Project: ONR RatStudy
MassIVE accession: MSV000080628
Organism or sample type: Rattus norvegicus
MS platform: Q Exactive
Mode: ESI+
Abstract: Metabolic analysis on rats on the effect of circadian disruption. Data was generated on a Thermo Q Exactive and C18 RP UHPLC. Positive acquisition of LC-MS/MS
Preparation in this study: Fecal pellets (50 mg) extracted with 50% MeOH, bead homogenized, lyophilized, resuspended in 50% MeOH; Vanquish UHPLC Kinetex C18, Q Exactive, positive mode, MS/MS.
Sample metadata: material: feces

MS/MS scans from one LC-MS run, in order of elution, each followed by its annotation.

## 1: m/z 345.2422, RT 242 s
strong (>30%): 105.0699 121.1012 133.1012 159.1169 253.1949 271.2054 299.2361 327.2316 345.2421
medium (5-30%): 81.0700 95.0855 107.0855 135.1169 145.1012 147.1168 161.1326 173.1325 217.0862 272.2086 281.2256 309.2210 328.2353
Ion formula C22H33O3+; adduct and structure open. Confidence 1.00.
Peak assignments: m/z 345.2421 precursor; m/z 327.2316 C22H31O2+ (loss of H2O); m/z 309.2210 C22H29O+ (loss of 2 H2O); m/z 299.2361 C21H31O+ (loss of CH2O2); m/z 281.2256 C21H29+ (loss of CH2O2 + H2O); m/z 271.2054 C19H27O+ (loss of C3H6O2); m/z 253.1949 C19H25+ (loss of C3H8O3); m/z 217.0862 C13H13O3+; m/z 173.1325 C13H17+; m/z 161.1326 C12H17+; m/z 159.1169 C12H15+; m/z 147.1168 C11H15+; m/z 145.1012 C11H13+; m/z 135.1169 C10H15+; m/z 133.1012 C10H13+; m/z 107.0855 C8H11+; m/z 105.0699 C8H9+; m/z 95.0855 C7H11+; m/z 81.0700 C6H9+

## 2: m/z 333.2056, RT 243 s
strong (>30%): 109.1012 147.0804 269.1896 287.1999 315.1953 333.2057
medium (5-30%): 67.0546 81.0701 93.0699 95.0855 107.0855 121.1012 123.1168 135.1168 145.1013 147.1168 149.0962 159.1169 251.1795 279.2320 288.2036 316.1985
Ion C20H29O4+, likely [M+H]+ of C20H28O4; structure open. Confidence 0.99.
Structure candidates for C20H28O4 [M+H]+, most likely first: C=C1C(=O)C23CCC4C(C)(C(=O)O)CCCC4(C)C2CCC1(O)C3: 0.12; CC(C)(O)c1ccc2c(c1)C(O)CC1C(C)(C(=O)O)CCCC21C: 0.08; 9-Hydroxy-15-oxokaur-16-en-19-oic acid, C=C1C(=O)C23CCC4C(C)(C(=O)O)CCCC4(C)C2(O)CCC1C3: 0.07; C=C1C(=O)C23CCC4C(C)(C(=O)O)CCCC4(C)C2C(O)CC1C3: 0.04; CC1(C(=O)O)CCCC2(C)C3CCC4(O)CC3(C=C4C=O)CCC12: 0.03; none of these: 0.66
Peak assignments: m/z 333.2057 precursor; m/z 315.1953 C20H27O3+ (loss of H2O); m/z 287.1999 C19H27O2+ (loss of CH2O2); m/z 269.1896 C19H25O+ (loss of CH2O2 + H2O); m/z 251.1795 C19H23+ (loss of CH6O4); m/z 159.1169 C12H15+; m/z 149.0962 C10H13O+; m/z 147.1168 C11H15+; m/z 147.0804 C10H11O+; m/z 145.1013 C11H13+; m/z 135.1168 C10H15+; m/z 123.1168 C9H15+; m/z 109.1012 C8H13+; m/z 107.0855 C8H11+; m/z 95.0855 C7H11+; m/z 93.0699 C7H9+; m/z 81.0701 C6H9+; m/z 67.0546 C5H7+

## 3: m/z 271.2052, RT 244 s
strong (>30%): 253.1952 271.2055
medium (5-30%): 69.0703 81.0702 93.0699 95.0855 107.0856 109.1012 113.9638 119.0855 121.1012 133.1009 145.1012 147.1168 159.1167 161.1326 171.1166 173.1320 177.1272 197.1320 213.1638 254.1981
Ion formula C19H27O+; adduct and structure open. Class: Steroids and steroid derivatives. Confidence 1.00.
Peak assignments: m/z 271.2055 precursor; m/z 253.1952 C19H25+ (loss of H2O); m/z 213.1638 C16H21+ (loss of C3H6O); m/z 197.1320 C15H17+ (loss of C4H10O); m/z 177.1272 C12H17O+ (loss of C7H10); m/z 173.1320 C13H17+ (loss of C6H10O); m/z 171.1166 C13H15+; m/z 161.1326 C12H17+; m/z 159.1167 C12H15+; m/z 147.1168 C11H15+; m/z 145.1012 C11H13+; m/z 133.1009 C10H13+; m/z 119.0855 C9H11+; m/z 109.1012 C8H13+; m/z 107.0856 C8H11+; m/z 95.0855 C7H11+; m/z 93.0699 C7H9+; m/z 81.0702 C6H9+; m/z 69.0703 C5H9+

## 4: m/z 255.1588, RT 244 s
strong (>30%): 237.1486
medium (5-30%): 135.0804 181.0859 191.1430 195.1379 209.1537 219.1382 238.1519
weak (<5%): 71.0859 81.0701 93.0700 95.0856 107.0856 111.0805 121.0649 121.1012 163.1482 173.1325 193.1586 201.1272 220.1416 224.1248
Ion C14H23O4+, likely [M+H]+ of C14H22O4; structure open. Confidence 0.96.
Peak assignments: m/z 237.1486 C14H21O3+ (loss of H2O); m/z 219.1382 C14H19O2+ (loss of 2 H2O); m/z 209.1537 C13H21O2+ (loss of CH2O2); m/z 195.1379 C12H19O2+ (loss of C2H4O2); m/z 191.1430 C13H19O+ (loss of CH2O2 + H2O); m/z 181.0859 C10H13O3+ (loss of C4H10O); m/z 173.1325 C13H17+ (loss of CH6O4); m/z 135.0804 C9H11O+

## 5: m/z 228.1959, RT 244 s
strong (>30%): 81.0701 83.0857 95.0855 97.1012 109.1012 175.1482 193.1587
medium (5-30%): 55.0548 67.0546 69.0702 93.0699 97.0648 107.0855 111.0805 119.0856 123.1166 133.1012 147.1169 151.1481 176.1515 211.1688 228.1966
Ion formula C13H26NO2+; adduct and structure open. Class: Fatty Acyls. Confidence 1.00.
Peak assignments: m/z 228.1966 precursor; m/z 211.1688 C13H23O2+ (loss of NH3); m/z 193.1587 C13H21O+ (loss of H2O + NH3); m/z 175.1482 C13H19+ (loss of 2 H2O + NH3); m/z 151.1481 C11H19+ (loss of C2H7NO2); m/z 147.1169 C11H15+ (loss of C2H11NO2); m/z 133.1012 C10H13+ (loss of C3H13NO2); m/z 123.1166 C9H15+; m/z 119.0856 C9H11+; m/z 111.0805 C7H11O+; m/z 109.1012 C8H13+; m/z 107.0855 C8H11+; m/z 97.1012 C7H13+; m/z 97.0648 C6H9O+; m/z 95.0855 C7H11+; m/z 93.0699 C7H9+; m/z 83.0857 C6H11+; m/z 81.0701 C6H9+; m/z 69.0702 C5H9+; m/z 67.0546 C5H7+; m/z 55.0548 C4H7+

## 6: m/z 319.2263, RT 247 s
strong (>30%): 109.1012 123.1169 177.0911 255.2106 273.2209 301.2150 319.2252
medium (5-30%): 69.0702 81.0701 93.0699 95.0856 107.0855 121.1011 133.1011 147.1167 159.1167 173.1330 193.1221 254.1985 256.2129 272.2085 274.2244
Ion formula C20H31O3+; adduct and structure open. Class: Prenol lipids. Confidence 1.00.
Peak assignments: m/z 319.2252 precursor; m/z 301.2150 C20H29O2+ (loss of H2O); m/z 273.2209 C19H29O+ (loss of CH2O2); m/z 255.2106 C19H27+ (loss of CH2O2 + H2O); m/z 193.1221 C12H17O2+; m/z 177.0911 C11H13O2+; m/z 173.1330 C13H17+; m/z 159.1167 C12H15+; m/z 147.1167 C11H15+; m/z 133.1011 C10H13+; m/z 123.1169 C9H15+; m/z 109.1012 C8H13+; m/z 107.0855 C8H11+; m/z 95.0856 C7H11+; m/z 93.0699 C7H9+; m/z 81.0701 C6H9+; m/z 69.0702 C5H9+

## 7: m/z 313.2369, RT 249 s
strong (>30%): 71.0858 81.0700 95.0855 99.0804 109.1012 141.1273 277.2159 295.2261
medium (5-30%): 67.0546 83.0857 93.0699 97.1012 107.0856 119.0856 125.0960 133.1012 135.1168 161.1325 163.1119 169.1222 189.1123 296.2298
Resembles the [M+H]+ spectrum of FA 18:2;O (m/z 297.2424); the precursor differs by +O. So [M+H]+ of C18H32O4. Treat the relationship as a lead only.
Peak assignments: m/z 295.2261 C18H31O3+ (loss of H2O); m/z 277.2159 C18H29O2+ (loss of 2 H2O); m/z 169.1222 C10H17O2+; m/z 163.1119 C11H15O+; m/z 161.1325 C12H17+; m/z 135.1168 C10H15+; m/z 133.1012 C10H13+; m/z 125.0960 C8H13O+; m/z 119.0856 C9H11+; m/z 109.1012 C8H13+; m/z 107.0856 C8H11+; m/z 99.0804 C6H11O+; m/z 97.1012 C7H13+; m/z 95.0855 C7H11+; m/z 93.0699 C7H9+; m/z 83.0857 C6H11+; m/z 81.0700 C6H9+; m/z 71.0858 C5H11+; m/z 67.0546 C5H7+

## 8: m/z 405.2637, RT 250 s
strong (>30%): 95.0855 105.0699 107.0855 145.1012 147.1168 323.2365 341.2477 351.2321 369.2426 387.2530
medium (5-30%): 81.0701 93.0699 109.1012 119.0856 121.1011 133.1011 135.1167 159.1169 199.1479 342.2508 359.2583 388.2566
Ion formula C24H37O5+; adduct and structure open. Class: Steroids and steroid derivatives. Confidence 1.00.
Peak assignments: m/z 387.2530 C24H35O4+ (loss of H2O); m/z 369.2426 C24H33O3+ (loss of 2 H2O); m/z 359.2583 C23H35O3+ (loss of CH2O2); m/z 351.2321 C24H31O2+ (loss of 3 H2O); m/z 341.2477 C23H33O2+ (loss of CH2O2 + H2O); m/z 323.2365 C23H31O+ (loss of CH6O4); m/z 199.1479 C15H19+; m/z 159.1169 C12H15+; m/z 147.1168 C11H15+; m/z 145.1012 C11H13+; m/z 135.1167 C10H15+; m/z 133.1011 C10H13+; m/z 119.0856 C9H11+; m/z 109.1012 C8H13+; m/z 107.0855 C8H11+; m/z 105.0699 C8H9+; m/z 95.0855 C7H11+; m/z 93.0699 C7H9+; m/z 81.0701 C6H9+

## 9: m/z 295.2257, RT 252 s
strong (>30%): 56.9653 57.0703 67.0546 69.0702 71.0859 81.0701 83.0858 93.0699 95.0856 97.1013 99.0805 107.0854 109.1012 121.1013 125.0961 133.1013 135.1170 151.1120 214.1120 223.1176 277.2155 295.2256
Ion formula C18H31O3+; adduct and structure open. Confidence 1.00. Possibly an in-source product of 7.
Peak assignments: m/z 295.2256 precursor; m/z 277.2155 C18H29O2+ (loss of H2O); m/z 151.1120 C10H15O+; m/z 135.1170 C10H15+; m/z 133.1013 C10H13+; m/z 125.0961 C8H13O+; m/z 109.1012 C8H13+; m/z 107.0854 C8H11+; m/z 99.0805 C6H11O+; m/z 97.1013 C7H13+; m/z 95.0856 C7H11+; m/z 93.0699 C7H9+; m/z 83.0858 C6H11+; m/z 81.0701 C6H9+; m/z 71.0859 C5H11+; m/z 69.0702 C5H9+; m/z 67.0546 C5H7+; m/z 57.0703 C4H9+

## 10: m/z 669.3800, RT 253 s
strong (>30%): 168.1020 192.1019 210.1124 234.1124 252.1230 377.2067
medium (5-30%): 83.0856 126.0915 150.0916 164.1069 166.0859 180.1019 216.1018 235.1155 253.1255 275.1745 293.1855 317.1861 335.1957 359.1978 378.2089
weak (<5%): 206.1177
Not annotated.

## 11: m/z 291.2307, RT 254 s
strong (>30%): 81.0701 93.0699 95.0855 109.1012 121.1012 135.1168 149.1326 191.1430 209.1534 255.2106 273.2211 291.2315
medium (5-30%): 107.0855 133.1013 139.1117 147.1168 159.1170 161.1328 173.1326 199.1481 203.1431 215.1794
Ion formula C19H31O2+; adduct and structure open. Confidence 1.00.
Peak assignments: m/z 291.2315 precursor; m/z 273.2211 C19H29O+ (loss of H2O); m/z 255.2106 C19H27+ (loss of 2 H2O); m/z 215.1794 C16H23+ (loss of C3H8O2); m/z 209.1534 C13H21O2+ (loss of C6H10); m/z 203.1431 C14H19O+ (loss of C5H12O); m/z 191.1430 C13H19O+; m/z 173.1326 C13H17+; m/z 161.1328 C12H17+; m/z 159.1170 C12H15+; m/z 149.1326 C11H17+; m/z 147.1168 C11H15+; m/z 139.1117 C9H15O+; m/z 135.1168 C10H15+; m/z 133.1013 C10H13+; m/z 109.1012 C8H13+; m/z 107.0855 C8H11+; m/z 95.0855 C7H11+; m/z 93.0699 C7H9+; m/z 81.0701 C6H9+

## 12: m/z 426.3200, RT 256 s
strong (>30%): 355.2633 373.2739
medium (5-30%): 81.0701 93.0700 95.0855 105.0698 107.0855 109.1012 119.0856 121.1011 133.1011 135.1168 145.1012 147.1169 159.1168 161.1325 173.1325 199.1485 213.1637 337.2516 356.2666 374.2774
Formula C24H40O5, ion [M+NH4]+. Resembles cholic acid (OC1CC2CC(O)CCC2(C)C2CC(O)C3(C)C(C(C)CCC(=O)O)CCC3C12) but not peak for peak; possibly an isomer. Belongs to Lipids and lipid-like molecules > Steroids and steroid derivatives.
Peak assignments: m/z 373.2739 C24H37O3+ (loss of 2 H2O + NH3); m/z 355.2633 C24H35O2+ (loss of H9NO3); m/z 337.2516 C24H33O+ (loss of H11NO4); m/z 213.1637 C16H21+; m/z 199.1485 C15H19+; m/z 173.1325 C13H17+; m/z 161.1325 C12H17+; m/z 159.1168 C12H15+; m/z 147.1169 C11H15+; m/z 145.1012 C11H13+; m/z 133.1011 C10H13+; m/z 119.0856 C9H11+; m/z 109.1012 C8H13+; m/z 107.0855 C8H11+; m/z 105.0698 C8H9+; m/z 95.0855 C7H11+; m/z 93.0700 C7H9+; m/z 81.0701 C6H9+

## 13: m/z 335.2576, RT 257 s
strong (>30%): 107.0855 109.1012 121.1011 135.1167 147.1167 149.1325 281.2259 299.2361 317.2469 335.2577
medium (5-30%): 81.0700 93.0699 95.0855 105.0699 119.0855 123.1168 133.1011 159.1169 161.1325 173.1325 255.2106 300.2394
Tentative: 11-Keto-pregnanediol (C21H34O3, [M+H]+), CC(O)C1CCC2C3CCC4CC(O)CCC4(C)C3C(=O)CC12C, or a close isomer. (Lipids and lipid-like molecules > Steroids and steroid derivatives).
Peak assignments: m/z 335.2577 precursor; m/z 317.2469 C21H33O2+ (loss of H2O); m/z 299.2361 C21H31O+ (loss of 2 H2O); m/z 281.2259 C21H29+ (loss of 3 H2O); m/z 255.2106 C19H27+ (loss of C2H8O3); m/z 173.1325 C13H17+; m/z 161.1325 C12H17+; m/z 159.1169 C12H15+; m/z 149.1325 C11H17+; m/z 147.1167 C11H15+; m/z 135.1167 C10H15+; m/z 133.1011 C10H13+; m/z 123.1168 C9H15+; m/z 119.0855 C9H11+; m/z 109.1012 C8H13+; m/z 107.0855 C8H11+; m/z 105.0699 C8H9+; m/z 95.0855 C7H11+

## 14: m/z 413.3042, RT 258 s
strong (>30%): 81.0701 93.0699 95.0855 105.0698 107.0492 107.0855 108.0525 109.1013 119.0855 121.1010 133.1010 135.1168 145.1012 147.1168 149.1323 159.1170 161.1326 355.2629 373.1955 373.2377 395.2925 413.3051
Ion formula C27H41O3+; adduct and structure open. Class: Steroids and steroid derivatives. Confidence 0.99.
Peak assignments: m/z 413.3051 precursor; m/z 395.2925 C27H39O2+ (loss of H2O); m/z 355.2629 C24H35O2+ (loss of C3H6O); m/z 161.1326 C12H17+; m/z 159.1170 C12H15+; m/z 149.1323 C11H17+; m/z 147.1168 C11H15+; m/z 145.1012 C11H13+; m/z 135.1168 C10H15+; m/z 133.1010 C10H13+; m/z 119.0855 C9H11+; m/z 109.1013 C8H13+; m/z 107.0855 C8H11+; m/z 107.0492 C7H7O+; m/z 105.0698 C8H9+; m/z 95.0855 C7H11+; m/z 93.0699 C7H9+; m/z 81.0701 C6H9+

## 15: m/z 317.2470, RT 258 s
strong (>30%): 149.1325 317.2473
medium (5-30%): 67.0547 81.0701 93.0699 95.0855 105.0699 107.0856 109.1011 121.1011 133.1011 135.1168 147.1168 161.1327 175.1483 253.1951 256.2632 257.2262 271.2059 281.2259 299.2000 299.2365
Ion formula C21H33O2+; adduct and structure open. Confidence 1.00. Co-elutes with 13, which gives this ion as a fragment: possibly formed in the source.
Peak assignments: m/z 317.2473 precursor; m/z 299.2365 C21H31O+ (loss of H2O); m/z 281.2259 C21H29+ (loss of 2 H2O); m/z 271.2059 C19H27O+ (loss of C2H6O); m/z 257.2262 C19H29+ (loss of C2H4O2); m/z 253.1951 C19H25+ (loss of C2H8O2); m/z 175.1483 C13H19+; m/z 161.1327 C12H17+; m/z 149.1325 C11H17+; m/z 147.1168 C11H15+; m/z 135.1168 C10H15+; m/z 133.1011 C10H13+; m/z 109.1011 C8H13+; m/z 107.0856 C8H11+; m/z 105.0699 C8H9+; m/z 95.0855 C7H11+; m/z 93.0699 C7H9+; m/z 81.0701 C6H9+; m/z 67.0547 C5H7+

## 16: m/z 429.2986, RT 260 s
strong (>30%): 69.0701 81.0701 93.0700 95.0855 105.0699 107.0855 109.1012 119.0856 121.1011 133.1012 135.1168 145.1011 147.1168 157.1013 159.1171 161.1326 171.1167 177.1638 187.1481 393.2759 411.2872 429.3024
Ion formula C27H41O4+; adduct and structure open. Class: Steroids and steroid derivatives. Confidence 1.00.
Peak assignments: m/z 429.3024 precursor; m/z 411.2872 C27H39O3+ (loss of H2O); m/z 187.1481 C14H19+; m/z 177.1638 C13H21+; m/z 171.1167 C13H15+; m/z 161.1326 C12H17+; m/z 159.1171 C12H15+; m/z 157.1013 C12H13+; m/z 147.1168 C11H15+; m/z 145.1011 C11H13+; m/z 135.1168 C10H15+; m/z 133.1012 C10H13+; m/z 119.0856 C9H11+; m/z 109.1012 C8H13+; m/z 107.0855 C8H11+; m/z 105.0699 C8H9+; m/z 95.0855 C7H11+; m/z 93.0700 C7H9+; m/z 81.0701 C6H9+; m/z 69.0701 C5H9+

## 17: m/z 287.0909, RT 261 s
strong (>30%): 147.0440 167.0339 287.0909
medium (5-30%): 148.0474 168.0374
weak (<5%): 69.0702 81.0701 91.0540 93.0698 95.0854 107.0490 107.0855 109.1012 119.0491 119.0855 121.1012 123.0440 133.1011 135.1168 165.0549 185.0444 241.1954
[M+H]+ of Sakuranetin (C16H14O5); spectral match. COc1cc(O)c2c(c1)OC(c1ccc(O)cc1)CC2=O. Compound class: Flavonoids.
Peak assignments: m/z 287.0909 precursor; m/z 167.0339 C8H7O4+; m/z 165.0549 C9H9O3+; m/z 147.0440 C9H7O2+; m/z 123.0440 C7H7O2+; m/z 119.0491 C8H7O+; m/z 107.0490 C7H7O+; m/z 91.0540 C7H7+ benzyl/tropylium

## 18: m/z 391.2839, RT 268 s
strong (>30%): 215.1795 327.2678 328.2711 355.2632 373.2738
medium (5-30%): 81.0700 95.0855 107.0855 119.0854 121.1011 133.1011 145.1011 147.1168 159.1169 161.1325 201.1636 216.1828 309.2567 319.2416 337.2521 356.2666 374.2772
Neutral formula C24H38O4 ([M+H]+); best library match 12-Ketolithocholic acid, SMILES CC(CCC(=O)O)C1CCC2C3CCC4CC(O)CCC4(C)C3CC(=O)C12C. Belongs to Lipids and lipid-like molecules > Steroids and steroid derivatives.
Peak assignments: m/z 373.2738 C24H37O3+ (loss of H2O); m/z 355.2632 C24H35O2+ (loss of 2 H2O); m/z 337.2521 C24H33O+ (loss of 3 H2O); m/z 327.2678 C23H35O+ (loss of CH2O2 + H2O); m/z 319.2416 C24H31+ (loss of H8O4); m/z 309.2567 C23H33+ (loss of CH6O4); m/z 215.1795 C16H23+; m/z 201.1636 C15H21+; m/z 161.1325 C12H17+; m/z 159.1169 C12H15+; m/z 147.1168 C11H15+; m/z 145.1011 C11H13+; m/z 133.1011 C10H13+; m/z 119.0854 C9H11+; m/z 107.0855 C8H11+; m/z 95.0855 C7H11+

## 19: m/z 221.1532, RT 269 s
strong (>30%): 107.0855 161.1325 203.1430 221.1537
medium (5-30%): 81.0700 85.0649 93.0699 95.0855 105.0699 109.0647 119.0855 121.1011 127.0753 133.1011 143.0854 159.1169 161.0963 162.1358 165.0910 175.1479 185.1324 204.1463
Ion formula C14H21O2+; adduct and structure open. Confidence 1.00.
Peak assignments: m/z 221.1537 precursor; m/z 203.1430 C14H19O+ (loss of H2O); m/z 185.1324 C14H17+ (loss of 2 H2O); m/z 175.1479 C13H19+ (loss of CH2O2); m/z 165.0910 C10H13O2+ (loss of C4H8); m/z 161.1325 C12H17+ (loss of C2H4O2); m/z 161.0963 C11H13O+ (loss of C3H8O); m/z 159.1169 C12H15+ (loss of C2H6O2); m/z 143.0854 C11H11+ (loss of C3H10O2); m/z 133.1011 C10H13+ (loss of C4H8O2); m/z 127.0753 C7H11O2+ (loss of C7H10); m/z 119.0855 C9H11+; m/z 109.0647 C7H9O+; m/z 107.0855 C8H11+; m/z 105.0699 C8H9+; m/z 95.0855 C7H11+; m/z 93.0699 C7H9+; m/z 85.0649 C5H9O+; m/z 81.0700 C6H9+

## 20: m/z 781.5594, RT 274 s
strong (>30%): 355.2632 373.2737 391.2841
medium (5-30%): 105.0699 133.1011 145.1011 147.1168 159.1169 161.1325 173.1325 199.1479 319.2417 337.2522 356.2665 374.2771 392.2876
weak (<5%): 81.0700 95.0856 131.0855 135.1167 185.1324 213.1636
Ion formula C48H77O8+; adduct and structure open. Class: Steroids and steroid derivatives. Confidence 0.98.
Peak assignments: m/z 391.2841 C24H39O4+; m/z 373.2737 C24H37O3+; m/z 355.2632 C24H35O2+; m/z 337.2522 C24H33O+; m/z 319.2417 C24H31+; m/z 213.1636 C16H21+; m/z 199.1479 C15H19+; m/z 173.1325 C13H17+; m/z 161.1325 C12H17+; m/z 159.1169 C12H15+; m/z 147.1168 C11H15+; m/z 145.1011 C11H13+; m/z 133.1011 C10H13+; m/z 131.0855 C10H11+; m/z 105.0699 C8H9+; m/z 81.0700 C6H9+

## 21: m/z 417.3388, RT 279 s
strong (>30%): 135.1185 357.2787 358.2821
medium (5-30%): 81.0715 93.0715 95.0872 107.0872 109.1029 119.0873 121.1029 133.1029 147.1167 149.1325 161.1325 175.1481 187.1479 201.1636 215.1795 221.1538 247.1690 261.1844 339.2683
Ion formula C27H45O3+; adduct and structure open. Confidence 0.99.
Structure candidates for C27H46O4 [M+H-H2O]+, most likely first: CC(C)OC1CC2CC(O)CCC2(C)C2CCC3(C)C(C(C)CCC(=O)O)CCC3C12: 0.07; CC(C)OC(=O)CCC(C)C1CCC2C3C(O)CC4CC(O)CCC4(C)C3CCC12C: 0.05; CC(C)OC1CCC2(C)C(C1)CC(O)C1C2CCC2(C)C(C(C)CCC(=O)O)CCC12: 0.05; none of these: 0.83
Peak assignments: m/z 357.2787 C24H37O2+ (loss of C3H8O); m/z 339.2683 C24H35O+ (loss of C3H10O2); m/z 261.1844 C17H25O2+; m/z 247.1690 C16H23O2+; m/z 221.1538 C14H21O2+; m/z 215.1795 C16H23+; m/z 201.1636 C15H21+; m/z 187.1479 C14H19+; m/z 175.1481 C13H19+; m/z 161.1325 C12H17+; m/z 149.1325 C11H17+; m/z 147.1167 C11H15+

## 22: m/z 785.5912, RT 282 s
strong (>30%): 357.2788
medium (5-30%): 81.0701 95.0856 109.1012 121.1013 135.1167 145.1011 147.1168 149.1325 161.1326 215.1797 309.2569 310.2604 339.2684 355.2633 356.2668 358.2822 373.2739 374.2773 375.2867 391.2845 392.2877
Best ion formula, uncertain: C48H81O8+. Confidence 0.58.
Peak assignments: m/z 391.2845 C24H39O4+; m/z 373.2739 C24H37O3+; m/z 357.2788 C24H37O2+; m/z 355.2633 C24H35O2+; m/z 339.2684 C24H35O+; m/z 309.2569 C23H33+; m/z 215.1797 C16H23+; m/z 161.1326 C12H17+; m/z 149.1325 C11H17+; m/z 147.1168 C11H15+; m/z 145.1011 C11H13+; m/z 135.1167 C10H15+; m/z 109.1012 C8H13+; m/z 95.0856 C7H11+; m/z 81.0701 C6H9+

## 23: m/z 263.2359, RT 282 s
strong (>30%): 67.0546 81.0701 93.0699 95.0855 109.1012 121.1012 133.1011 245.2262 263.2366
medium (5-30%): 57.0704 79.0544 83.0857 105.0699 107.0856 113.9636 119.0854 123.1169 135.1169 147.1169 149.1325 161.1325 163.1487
Ion formula C18H31O+; adduct and structure open. Class: Fatty Acyls. Confidence 1.00.
Peak assignments: m/z 263.2366 precursor; m/z 245.2262 C18H29+ (loss of H2O); m/z 163.1487 C12H19+; m/z 161.1325 C12H17+; m/z 149.1325 C11H17+; m/z 147.1169 C11H15+; m/z 135.1169 C10H15+; m/z 133.1011 C10H13+; m/z 123.1169 C9H15+; m/z 119.0854 C9H11+; m/z 109.1012 C8H13+; m/z 107.0856 C8H11+; m/z 105.0699 C8H9+; m/z 95.0855 C7H11+; m/z 93.0699 C7H9+; m/z 83.0857 C6H11+; m/z 81.0701 C6H9+; m/z 79.0544 C6H7+; m/z 67.0546 C5H7+; m/z 57.0704 C4H9+

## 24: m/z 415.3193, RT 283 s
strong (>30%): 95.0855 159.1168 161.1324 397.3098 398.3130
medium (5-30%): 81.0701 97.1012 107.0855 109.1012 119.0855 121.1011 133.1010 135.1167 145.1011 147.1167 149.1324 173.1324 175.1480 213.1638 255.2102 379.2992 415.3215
Ion formula C27H43O3+; adduct and structure open. Class: Steroids and steroid derivatives. Confidence 1.00.
Peak assignments: m/z 415.3215 precursor; m/z 397.3098 C27H41O2+ (loss of H2O); m/z 379.2992 C27H39O+ (loss of 2 H2O); m/z 255.2102 C19H27+; m/z 213.1638 C16H21+; m/z 175.1480 C13H19+; m/z 173.1324 C13H17+; m/z 161.1324 C12H17+; m/z 159.1168 C12H15+; m/z 149.1324 C11H17+; m/z 147.1167 C11H15+; m/z 145.1011 C11H13+; m/z 135.1167 C10H15+; m/z 133.1010 C10H13+; m/z 119.0855 C9H11+; m/z 109.1012 C8H13+; m/z 107.0855 C8H11+; m/z 97.1012 C7H13+; m/z 95.0855 C7H11+; m/z 81.0701 C6H9+

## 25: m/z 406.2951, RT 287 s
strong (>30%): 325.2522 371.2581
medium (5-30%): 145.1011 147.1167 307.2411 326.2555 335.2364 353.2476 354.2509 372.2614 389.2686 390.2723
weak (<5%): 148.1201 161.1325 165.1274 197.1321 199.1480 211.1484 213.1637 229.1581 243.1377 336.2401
Ion C24H40NO4+, likely [M+NH4]+ of C24H36O4; structure open. Class: Steroids and steroid derivatives. Confidence 0.98.
Structure candidates for C24H36O4 [M+NH4]+, most likely first: 3,12-Diketocholanic acid, CC(CCC(=O)O)C1CCC2C3CCC4CC(=O)CCC4(C)C3CC(=O)C12C: 0.45; 3,7-Diketocholanic acid, CC(CCC(=O)O)C1CCC2C3C(=O)CC4CC(=O)CCC4(C)C3CCC12C: 0.07; none of these: 0.48
Peak assignments: m/z 389.2686 C24H37O4+ (loss of NH3); m/z 371.2581 C24H35O3+ (loss of H2O + NH3); m/z 353.2476 C24H33O2+ (loss of 2 H2O + NH3); m/z 335.2364 C24H31O+ (loss of H9NO3); m/z 325.2522 C23H33O+ (loss of CH7NO3); m/z 307.2411 C23H31+ (loss of CH9NO4); m/z 165.1274 C11H17O+; m/z 147.1167 C11H15+; m/z 145.1011 C11H13+
